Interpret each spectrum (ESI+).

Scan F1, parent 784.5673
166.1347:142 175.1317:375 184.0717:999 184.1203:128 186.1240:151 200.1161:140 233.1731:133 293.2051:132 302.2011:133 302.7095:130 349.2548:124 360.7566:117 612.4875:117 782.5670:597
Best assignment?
No annotation. Retention time: 596 s.

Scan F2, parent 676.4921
175.1317:114[C9H19O3+] 197.0659:112 233.1717:159 235.1679:192[C15H23O2+] 237.2270:121 292.3030:142 313.2870:116[C23H37+] 535.4684:999[C34H63O4+] 536.4800:527[C30H67NO4P+] 577.5185:118 673.4799:178 673.5198:119 674.4571:151 674.5057:182
Annotation?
PE 31:1, C36H70NO8P, [M+H]+; phosphatidylethanolamine by its class-specific fragments. Retention time: 611 s.

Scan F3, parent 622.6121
252.2699:174[C17H34N+] 264.2674:999[C18H34N+] 265.2694:269 282.2795:273[C18H36NO+] 416.9567:184 455.2006:208 455.9922:180 477.9843:344 540.0038:471 541.0121:200 558.0200:172 567.3209:186 619.3636:227 620.3837:208
Annotation?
Lipid: Cer 18:1;O2/22:0 (C40H79NO3, [M+H]+). Double-bond positions are not determined. Retention time: 619 s.

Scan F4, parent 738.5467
99.0782:58 115.0727:60 149.0450:60 164.0089:99 184.0727:303[C5H15NO4P+] 346.7931:61 597.4835:94 599.4975:65 600.5159:81 680.5504:56 697.4828:66 735.4672:58 736.4631:140 738.5466:999[C42H77NO7P+ (precursor)]
Annotation?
[M+H]+ of PC O-34:5, C42H76NO7P (rule-based lipid annotation). Retention time: 638 s.

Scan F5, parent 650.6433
81.0681:68 170.1898:79[C11H24N+] 252.2678:108[C17H34N+] 262.2553:154 263.8038:66 264.2302:72[C17H30NO+] 264.2680:999[C18H34N+] 265.2740:272 265.3105:67 280.2620:100[C18H34NO+] 282.2823:325 371.3988:79 647.4319:120 648.4283:88
What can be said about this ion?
Fragments are those of a ceramide. Mass fits Cer 18:1;O2/24:0, C42H83NO3, as [M+H]+. Retention time: 639 s.

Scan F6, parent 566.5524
124.1104:92 236.2377:112[C16H30N+] 252.2656:317 264.2685:999[C18H34N+] 265.2704:470 282.2772:610[C18H36NO+] 283.2813:198 284.2900:115 299.3040:210 300.3067:92 309.3233:134 310.3096:421[C20H40NO+] 311.3118:115 327.3380:156
What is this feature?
Fragments are those of a ceramide. Mass fits Cer 18:1;O2/18:0, C36H71NO3, as [M+H]+. Retention time: 660 s.

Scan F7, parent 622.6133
166.9482:258 264.2676:999[C18H34N+] 311.9505:525 313.1799:572 340.1433:309 477.9967:364 540.0091:398 553.3990:330 558.0207:368 604.5961:288 619.3694:368 619.4520:322 619.5870:347 620.3759:334
What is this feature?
[M+H]+ of Cer 18:1;O2/22:0, C40H79NO3 (rule-based lipid annotation). Double-bond positions are not determined. Retention time: 660 s.

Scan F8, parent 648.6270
71.0864:104[C5H11+] 229.0772:85 262.2512:140[C18H32N+] 264.2686:999[C18H34N+] 265.2695:395 277.1574:84 282.2802:472[C18H36NO+] 286.1479:88 303.2253:88 481.9297:81 588.5342:357 634.6410:108 645.4760:99 646.6318:93
Identity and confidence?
Head-group and chain ions give ceramide: Cer 18:1;O2/24:1, C42H81NO3, [M+H]+. Retention time: 662 s.

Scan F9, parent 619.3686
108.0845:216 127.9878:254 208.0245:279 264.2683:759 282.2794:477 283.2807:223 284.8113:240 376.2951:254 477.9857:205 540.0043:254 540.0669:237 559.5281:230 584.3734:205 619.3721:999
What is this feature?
Unassigned. Retention time: 672 s.

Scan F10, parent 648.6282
97.0974:120 121.1025:124[C9H13+] 142.1258:124 204.1352:105 257.1755:105 264.2691:999[C18H34N+] 265.2720:183 282.2823:280 283.2774:100 420.2458:98 606.0316:100 608.4133:173 609.4188:280 610.4191:127
What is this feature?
Cer 18:1;O2/24:1, C42H81NO3, [M+H]+; ceramide by its class-specific fragments. Retention time: 708 s.

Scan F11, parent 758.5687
119.0872:63 146.9795:53 157.0987:60 184.0726:999[C5H15NO4P+] 185.0768:166 203.1279:60[C10H19O4+] 277.2169:57[C18H29O2+] 356.7280:59 422.2892:59[C24H40NO5+] 478.3012:59 747.2710:55 755.8486:60 756.5299:89 756.7834:63
Annotation?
C42H81NO8P+; most likely C42H80NO8P as [M+H]+. No structure assigned. Likely class: Glycerophospholipids. Retention time: 717 s.

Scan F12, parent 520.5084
82.0644:96[C5H8N+] 83.0723:83 96.0793:87 252.2711:212 253.2744:139 258.2795:87[C16H36NO+] 263.8068:103 264.2364:143 264.2685:999[C18H34N+] 264.3292:123 264.9931:87 265.2711:407 282.2816:308[C18H36NO+] 283.2792:211
Identity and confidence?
[M+H-H2O]+ of Cer 18:1;O2/16:0, C34H67NO3 (rule-based lipid annotation). Retention time: 753 s.

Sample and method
Organism listed for the study: Homo sapiens
Instrument: maXis
Preparation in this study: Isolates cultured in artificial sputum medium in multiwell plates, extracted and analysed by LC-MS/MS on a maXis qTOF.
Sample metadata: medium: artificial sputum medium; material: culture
Project: CF Strains ASM Media
Keywords: Cystic Fibrosis, isolates, pathogen
